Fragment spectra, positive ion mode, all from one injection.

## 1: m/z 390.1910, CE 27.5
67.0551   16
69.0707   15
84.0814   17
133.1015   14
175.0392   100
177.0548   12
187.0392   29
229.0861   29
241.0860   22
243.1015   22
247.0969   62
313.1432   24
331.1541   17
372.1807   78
Fragments: 372.1807 C21H26NO5+, 247.0969 C14H15O4+, 187.0392 C11H7O3+, 175.0392 C10H7O3+. The ion is C21H28NO6+. Estimated probability 1.00.

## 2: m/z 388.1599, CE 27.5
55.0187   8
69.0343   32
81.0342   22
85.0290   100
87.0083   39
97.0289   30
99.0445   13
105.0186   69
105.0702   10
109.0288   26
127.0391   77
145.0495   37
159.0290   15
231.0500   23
Main product ions: 127.0391 C6H7O3+, 105.0186 C3H5O4+, 85.0290 C4H5O2+. Likely formula C17H22O9 ([M+NH4]+, ion C17H26NO9+). Class: Organooxygen compounds. Estimated probability 0.99.
Possible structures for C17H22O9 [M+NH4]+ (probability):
- O=C(O)CC(=O)OCC1OC(OCCc2ccccc2)C(O)C(O)C1O (in silico), p=0.15
- none of these, p=0.85

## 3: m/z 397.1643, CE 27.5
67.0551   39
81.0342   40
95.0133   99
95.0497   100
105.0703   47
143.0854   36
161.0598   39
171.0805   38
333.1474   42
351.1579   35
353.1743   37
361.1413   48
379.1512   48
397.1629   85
Fragments: 95.0497 C6H7O+, 95.0133 C5H3O2+. The ion is C23H25O6+. Estimated probability 1.00.

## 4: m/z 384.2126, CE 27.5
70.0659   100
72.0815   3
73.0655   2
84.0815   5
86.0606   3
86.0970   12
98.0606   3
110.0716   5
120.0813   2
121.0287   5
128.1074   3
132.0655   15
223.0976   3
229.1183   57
Main product ions: 229.1183 C10H17N2O4+, 132.0655 C5H10NO3+, 70.0659 C4H8N+. Likely formula C18H29N3O6 ([M+H]+, ion C18H30N3O6+). Class: Carboxylic acids and derivatives. Estimated probability 0.98.

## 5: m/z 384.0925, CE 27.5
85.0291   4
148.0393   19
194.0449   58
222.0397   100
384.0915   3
Main product ions: 222.0397 C10H8NO5+, 194.0449 C9H8NO4+, 148.0393 C8H6NO2+. The ion is C16H18NO10+. Estimated probability 1.00.

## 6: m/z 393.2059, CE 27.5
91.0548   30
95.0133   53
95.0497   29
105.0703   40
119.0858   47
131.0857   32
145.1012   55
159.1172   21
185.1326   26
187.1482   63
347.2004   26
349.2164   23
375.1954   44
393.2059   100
The ion is C25H29O4+. Estimated probability 0.98.

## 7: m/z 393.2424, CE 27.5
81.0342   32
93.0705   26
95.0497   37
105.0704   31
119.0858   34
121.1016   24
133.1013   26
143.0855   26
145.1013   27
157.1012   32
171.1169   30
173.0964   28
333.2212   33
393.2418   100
Fragment formulas: 333.2212 C24H29O+, 119.0858 C9H11+, 95.0497 C6H7O+. Ion formula probably C26H33O3+. Estimated probability 0.59.

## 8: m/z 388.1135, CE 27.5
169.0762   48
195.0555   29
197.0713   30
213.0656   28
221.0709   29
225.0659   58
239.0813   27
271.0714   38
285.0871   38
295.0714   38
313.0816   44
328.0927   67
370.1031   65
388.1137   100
Assigned ions: 370.1031 C18H16N3O6+, 328.0927 C16H14N3O5+, 313.0816 C16H13N2O5+, 285.0871 C15H13N2O4+, 225.0659 C13H9N2O2+, 169.0762 C11H9N2+. Likely formula C18H17N3O7 ([M+H]+, ion C18H18N3O7+). Estimated probability 0.93.

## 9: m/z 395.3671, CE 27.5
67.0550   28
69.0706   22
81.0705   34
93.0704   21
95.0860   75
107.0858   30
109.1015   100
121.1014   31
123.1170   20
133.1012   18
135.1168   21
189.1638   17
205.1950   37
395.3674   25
Fragment formulas: 205.1950 C15H25+, 121.1014 C9H13+, 109.1015 C8H13+, 107.0858 C8H11+, 95.0860 C7H11+, 81.0705 C6H9+. The ion is C29H47+. Estimated probability 0.99.

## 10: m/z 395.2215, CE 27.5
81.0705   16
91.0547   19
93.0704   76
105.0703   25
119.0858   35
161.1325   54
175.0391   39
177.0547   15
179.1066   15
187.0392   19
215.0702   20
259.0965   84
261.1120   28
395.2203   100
Fragment formulas: 261.1120 C15H17O4+, 259.0965 C15H15O4+, 175.0391 C10H7O3+, 161.1325 C12H17+, 119.0858 C9H11+, 93.0704 C7H9+. Ion formula probably C25H31O4+. Estimated probability 0.70.

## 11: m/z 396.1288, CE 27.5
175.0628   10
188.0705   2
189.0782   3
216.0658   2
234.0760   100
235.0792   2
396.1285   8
The ion is C18H22NO9+. Estimated probability 0.98.

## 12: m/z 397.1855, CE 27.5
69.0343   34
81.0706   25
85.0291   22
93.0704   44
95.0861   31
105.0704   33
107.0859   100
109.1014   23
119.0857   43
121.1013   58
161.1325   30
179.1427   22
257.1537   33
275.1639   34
Peaks explained: 121.1013 C9H13+, 119.0857 C9H11+, 107.0859 C8H11+, 93.0704 C7H9+. Likely formula C20H28O8 ([M+H]+, ion C20H29O8+). Estimated probability 0.78.

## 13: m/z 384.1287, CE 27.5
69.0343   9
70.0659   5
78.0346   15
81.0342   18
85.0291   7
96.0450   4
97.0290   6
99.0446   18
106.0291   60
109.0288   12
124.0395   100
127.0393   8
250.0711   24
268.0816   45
Assigned ions: 268.0816 C12H14NO6+, 250.0711 C12H12NO5+, 124.0395 C6H6NO2+, 106.0291 C6H4NO+, 99.0446 C5H7O2+, 81.0342 C5H5O+. Ion formula probably C17H22NO9+. Estimated probability 0.89.

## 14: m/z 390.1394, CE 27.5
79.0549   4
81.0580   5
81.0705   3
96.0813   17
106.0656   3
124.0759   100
The ion is C16H24NO10+. Estimated probability 0.95.

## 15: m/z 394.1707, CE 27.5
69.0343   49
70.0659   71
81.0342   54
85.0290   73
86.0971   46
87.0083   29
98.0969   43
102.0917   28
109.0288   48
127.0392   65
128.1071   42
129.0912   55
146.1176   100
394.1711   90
Peaks explained: 129.0912 C7H13O2+, 127.0392 C6H7O3+, 109.0288 C6H5O2+, 85.0290 C4H5O2+, 81.0342 C5H5O+, 69.0343 C4H5O+. The ion is C16H28NO10+. Estimated probability 0.94.

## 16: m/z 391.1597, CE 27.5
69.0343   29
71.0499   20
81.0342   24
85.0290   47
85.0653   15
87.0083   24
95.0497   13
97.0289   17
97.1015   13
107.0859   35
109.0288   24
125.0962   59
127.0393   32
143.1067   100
The ion is C17H27O10+. Estimated probability 0.99.

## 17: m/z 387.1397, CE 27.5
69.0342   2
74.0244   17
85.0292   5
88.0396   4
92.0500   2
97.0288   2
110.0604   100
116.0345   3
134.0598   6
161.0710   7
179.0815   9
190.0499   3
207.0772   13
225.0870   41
Peaks explained: 225.0870 C10H13N2O4+, 110.0604 C6H8NO+. Likely formula C16H22N2O9 ([M+H]+, ion C16H23N2O9+). Estimated probability 0.98.
Possible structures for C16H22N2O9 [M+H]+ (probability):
- 3-Hydroxykynurenine glucoside, Nc1c(OC2OC(CO)C(O)C(O)C2O)cccc1C(=O)CC(N)C(=O)O, p=0.15
- none of these, p=0.85

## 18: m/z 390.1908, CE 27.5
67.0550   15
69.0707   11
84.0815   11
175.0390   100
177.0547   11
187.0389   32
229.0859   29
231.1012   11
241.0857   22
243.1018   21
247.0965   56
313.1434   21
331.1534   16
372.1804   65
The ion is C21H28NO6+. Estimated probability 1.00.

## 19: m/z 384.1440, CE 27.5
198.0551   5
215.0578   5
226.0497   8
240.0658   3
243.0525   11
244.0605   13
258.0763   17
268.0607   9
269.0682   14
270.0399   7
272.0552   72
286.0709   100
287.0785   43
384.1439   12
Likely formula C21H21NO6 ([M+H]+, ion C21H22NO6+). Estimated probability 0.81.

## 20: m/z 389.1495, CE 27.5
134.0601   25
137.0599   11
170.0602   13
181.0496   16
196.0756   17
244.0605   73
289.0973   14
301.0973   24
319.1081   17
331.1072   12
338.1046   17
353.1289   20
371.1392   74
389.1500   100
Likely formula C23H20N2O4 ([M+H]+, ion C23H21N2O4+). Estimated probability 0.72.

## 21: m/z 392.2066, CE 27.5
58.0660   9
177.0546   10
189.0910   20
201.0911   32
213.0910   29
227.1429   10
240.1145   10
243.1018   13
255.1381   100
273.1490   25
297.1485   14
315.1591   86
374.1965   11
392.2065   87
Likely formula C21H26O6 ([M+NH4]+, ion C21H30NO6+). Estimated probability 0.84.

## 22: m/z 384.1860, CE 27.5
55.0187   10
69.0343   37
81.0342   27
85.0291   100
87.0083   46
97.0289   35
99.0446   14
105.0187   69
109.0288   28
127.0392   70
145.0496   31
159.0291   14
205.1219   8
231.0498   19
Likely formula C15H26O10 ([M+NH4]+, ion C15H30NO10+). Class: Organooxygen compounds. Estimated probability 0.98.
Possible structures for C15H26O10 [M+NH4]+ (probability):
- CCCCOCCOC1OC(COC(=O)CC(=O)O)C(O)C(O)C1O (in silico), p=0.19
- none of these, p=0.81

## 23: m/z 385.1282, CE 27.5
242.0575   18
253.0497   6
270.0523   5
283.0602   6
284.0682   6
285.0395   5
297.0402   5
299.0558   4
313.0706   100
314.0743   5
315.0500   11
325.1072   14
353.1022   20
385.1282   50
Main product ions: 353.1022 C20H17O6+, 325.1072 C19H17O5+, 315.0500 C16H11O7+, 313.0706 C17H13O6+, 283.0602 C16H11O5+, 253.0497 C15H9O4+. Likely formula C21H20O7 ([M+H]+, ion C21H21O7+). Estimated probability 0.95.

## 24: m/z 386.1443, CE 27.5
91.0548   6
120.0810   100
Main product ions: 120.0810 C8H10N+, 91.0548 C7H7+. Likely formula C17H23NO9 ([M+H]+, ion C17H24NO9+). Estimated probability 0.92.

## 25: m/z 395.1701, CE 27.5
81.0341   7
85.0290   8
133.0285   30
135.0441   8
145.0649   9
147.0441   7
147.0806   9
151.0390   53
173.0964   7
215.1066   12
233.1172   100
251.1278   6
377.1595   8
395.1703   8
The ion is C20H27O8+. Estimated probability 0.97.

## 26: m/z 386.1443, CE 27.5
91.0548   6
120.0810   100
Main product ions: 120.0810 C8H10N+, 91.0548 C7H7+. Likely formula C17H23NO9 ([M+H]+, ion C17H24NO9+). Estimated probability 0.92.

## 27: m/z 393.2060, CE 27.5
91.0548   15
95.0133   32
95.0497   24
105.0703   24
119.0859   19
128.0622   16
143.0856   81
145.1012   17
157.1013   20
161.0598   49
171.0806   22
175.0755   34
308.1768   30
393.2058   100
The ion is C25H29O4+. Estimated probability 0.98.

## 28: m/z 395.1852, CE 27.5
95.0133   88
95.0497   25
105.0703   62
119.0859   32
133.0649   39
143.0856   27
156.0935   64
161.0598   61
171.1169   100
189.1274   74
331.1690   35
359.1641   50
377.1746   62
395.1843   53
Peaks explained: 377.1746 C24H25O4+, 189.1274 C13H17O+, 171.1169 C13H15+, 161.0598 C10H9O2+, 105.0703 C8H9+, 95.0133 C5H3O2+. The ion is C24H27O5+. Estimated probability 0.98.

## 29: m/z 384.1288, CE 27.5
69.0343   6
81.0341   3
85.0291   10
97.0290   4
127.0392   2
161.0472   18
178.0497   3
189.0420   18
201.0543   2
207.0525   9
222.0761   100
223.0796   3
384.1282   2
Assigned ions: 222.0761 C11H12NO4+, 85.0291 C4H5O2+, 69.0343 C4H5O+. Likely formula C17H21NO9 ([M+H]+, ion C17H22NO9+). Estimated probability 0.98.

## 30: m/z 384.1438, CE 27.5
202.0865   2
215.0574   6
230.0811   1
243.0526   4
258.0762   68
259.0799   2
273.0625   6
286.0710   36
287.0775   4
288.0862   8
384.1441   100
Ion formula probably C21H22NO6+. Estimated probability 0.51.

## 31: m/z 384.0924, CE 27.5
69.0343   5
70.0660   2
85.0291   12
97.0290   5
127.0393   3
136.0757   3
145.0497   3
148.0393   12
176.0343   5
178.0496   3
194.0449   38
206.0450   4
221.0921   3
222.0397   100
Fragment formulas: 222.0397 C10H8NO5+, 194.0449 C9H8NO4+, 176.0343 C9H6NO3+, 148.0393 C8H6NO2+, 85.0291 C4H5O2+, 69.0343 C4H5O+. The ion is C16H18NO10+. Estimated probability 1.00.

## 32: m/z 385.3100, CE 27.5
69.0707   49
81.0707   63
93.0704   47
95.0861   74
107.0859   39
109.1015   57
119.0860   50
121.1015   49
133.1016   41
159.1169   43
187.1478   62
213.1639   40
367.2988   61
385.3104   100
Peaks explained: 187.1478 C14H19+, 109.1015 C8H13+, 95.0861 C7H11+, 81.0707 C6H9+. The ion is C26H41O2+. Estimated probability 1.00.

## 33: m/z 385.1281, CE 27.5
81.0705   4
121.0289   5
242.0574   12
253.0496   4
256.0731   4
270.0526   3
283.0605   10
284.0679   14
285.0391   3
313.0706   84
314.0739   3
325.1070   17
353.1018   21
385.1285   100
Likely formula C21H20O7 ([M+H]+, ion C21H21O7+). Estimated probability 0.96.

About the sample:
Source given for the study: Citrus trifoliata
MS platform: Q Exactive
Data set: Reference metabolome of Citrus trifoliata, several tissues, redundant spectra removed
